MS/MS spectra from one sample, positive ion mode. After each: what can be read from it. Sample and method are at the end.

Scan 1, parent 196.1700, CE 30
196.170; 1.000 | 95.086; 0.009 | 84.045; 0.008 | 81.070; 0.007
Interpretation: Ion formula C12H22NO+; adduct and structure open. Eluted at 540 s.
Assigned peaks: 196.170 C12H22NO+ (precursor); 95.086 C7H11+; 84.045 C4H6NO+; 81.070 C6H9+

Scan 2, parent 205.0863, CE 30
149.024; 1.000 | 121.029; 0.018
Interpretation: Ion formula C12H13O3+; adduct and structure open. May be an in-source fragment. Eluted at 540 s.
Assigned peaks: 149.024 C8H5O3+

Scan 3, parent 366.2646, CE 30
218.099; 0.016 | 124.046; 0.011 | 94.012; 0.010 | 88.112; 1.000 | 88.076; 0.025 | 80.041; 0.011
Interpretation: Ion formula probably C21H36NO4+. Eluted at 540 s.
Assigned peaks: 88.112 C5H14N+

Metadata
Species: Arabidopsis thaliana
Instrument: Thermo Q Exactive HF hybrid Orbitrap
Method: lipidomics, CSH C18, positive mode
Material: plant tissue
Dataset: Arabidopsis Nit1 knockout metabolomics
Repository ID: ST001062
